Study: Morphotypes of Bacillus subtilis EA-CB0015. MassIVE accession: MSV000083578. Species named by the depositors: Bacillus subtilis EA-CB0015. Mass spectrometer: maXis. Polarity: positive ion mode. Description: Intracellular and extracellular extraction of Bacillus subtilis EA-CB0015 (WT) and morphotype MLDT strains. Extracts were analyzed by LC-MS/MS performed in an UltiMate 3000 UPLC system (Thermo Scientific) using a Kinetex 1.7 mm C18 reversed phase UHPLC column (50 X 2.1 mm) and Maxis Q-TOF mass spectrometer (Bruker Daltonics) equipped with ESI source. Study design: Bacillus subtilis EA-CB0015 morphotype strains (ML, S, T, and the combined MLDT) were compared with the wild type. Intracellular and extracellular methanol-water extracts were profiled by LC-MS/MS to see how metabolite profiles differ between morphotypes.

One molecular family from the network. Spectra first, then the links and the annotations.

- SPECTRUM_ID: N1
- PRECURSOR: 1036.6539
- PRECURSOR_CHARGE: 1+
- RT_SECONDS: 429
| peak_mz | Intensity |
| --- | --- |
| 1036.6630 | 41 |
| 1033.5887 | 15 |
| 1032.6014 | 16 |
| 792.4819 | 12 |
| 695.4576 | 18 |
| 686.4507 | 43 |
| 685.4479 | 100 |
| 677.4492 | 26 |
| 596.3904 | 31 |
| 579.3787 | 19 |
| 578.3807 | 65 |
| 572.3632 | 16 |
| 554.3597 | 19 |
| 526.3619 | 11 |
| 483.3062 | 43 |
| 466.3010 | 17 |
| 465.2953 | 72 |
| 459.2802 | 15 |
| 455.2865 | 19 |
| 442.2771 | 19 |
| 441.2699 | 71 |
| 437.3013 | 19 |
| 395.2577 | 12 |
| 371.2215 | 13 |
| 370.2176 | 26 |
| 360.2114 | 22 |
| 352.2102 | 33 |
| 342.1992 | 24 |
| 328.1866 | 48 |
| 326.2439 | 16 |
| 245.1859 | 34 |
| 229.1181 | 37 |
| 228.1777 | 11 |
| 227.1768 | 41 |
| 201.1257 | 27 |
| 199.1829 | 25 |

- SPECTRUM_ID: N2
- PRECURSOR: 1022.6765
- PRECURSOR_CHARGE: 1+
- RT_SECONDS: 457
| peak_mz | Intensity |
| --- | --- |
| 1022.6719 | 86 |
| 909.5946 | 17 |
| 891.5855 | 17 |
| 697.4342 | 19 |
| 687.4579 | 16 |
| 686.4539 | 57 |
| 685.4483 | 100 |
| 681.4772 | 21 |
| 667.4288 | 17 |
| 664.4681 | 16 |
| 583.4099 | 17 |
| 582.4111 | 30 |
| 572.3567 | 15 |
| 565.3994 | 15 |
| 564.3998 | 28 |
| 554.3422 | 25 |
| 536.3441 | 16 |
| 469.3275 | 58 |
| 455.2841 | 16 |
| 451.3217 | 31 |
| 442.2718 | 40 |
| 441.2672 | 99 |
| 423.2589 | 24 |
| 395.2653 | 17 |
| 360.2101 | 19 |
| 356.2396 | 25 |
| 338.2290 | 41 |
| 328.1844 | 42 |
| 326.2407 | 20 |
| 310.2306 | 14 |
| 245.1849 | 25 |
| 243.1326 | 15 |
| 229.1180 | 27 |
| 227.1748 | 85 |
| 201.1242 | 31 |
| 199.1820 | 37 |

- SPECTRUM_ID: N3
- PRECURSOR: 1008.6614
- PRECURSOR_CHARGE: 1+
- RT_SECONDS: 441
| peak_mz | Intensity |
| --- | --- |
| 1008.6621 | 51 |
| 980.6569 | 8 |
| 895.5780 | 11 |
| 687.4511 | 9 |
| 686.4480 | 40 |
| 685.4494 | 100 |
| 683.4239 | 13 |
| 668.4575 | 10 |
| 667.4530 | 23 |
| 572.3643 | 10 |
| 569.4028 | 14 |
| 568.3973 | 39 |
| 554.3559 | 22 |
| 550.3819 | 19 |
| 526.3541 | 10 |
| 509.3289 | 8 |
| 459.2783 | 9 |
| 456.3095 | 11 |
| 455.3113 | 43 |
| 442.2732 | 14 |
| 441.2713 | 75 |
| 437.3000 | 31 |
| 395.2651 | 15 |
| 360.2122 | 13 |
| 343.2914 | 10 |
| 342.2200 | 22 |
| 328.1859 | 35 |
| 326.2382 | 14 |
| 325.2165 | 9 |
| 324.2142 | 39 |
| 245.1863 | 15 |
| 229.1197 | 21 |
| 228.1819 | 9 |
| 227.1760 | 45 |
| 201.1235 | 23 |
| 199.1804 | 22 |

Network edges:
N2 - N3: 14.0151 (+CH2)
N1 - N3: 27.9925 (+CO)

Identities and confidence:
N2: Surfactin B, CC(C)CCCCCCCCC1CC(=O)NC(CCC(=O)O)C(=O)NC(CC(C)C)C(=O)NC(CC(C)C)C(=O)NC(C(C)C)C(=O)NC(CC(=O)O)C(=O)NC(CC(C)C)C(=O)NC(CC(C)C)C(=O)O1 or a close isomer (C52H91N7O13, [M+H]+).
N3: Surfactin A, CC(C)CCCCCCCC1CC(=O)NC(CCC(=O)O)C(=O)NC(CC(C)C)C(=O)NC(CC(C)C)C(=O)NC(C(C)C)C(=O)NC(CC(=O)O)C(=O)NC(CC(C)C)C(=O)NC(CC(C)C)C(=O)O1 or a close isomer (C51H89N7O13, [M+H]+). Class: Peptidomimetics.
N1: Level 4: C52H89N7O14 | [M+H]+.
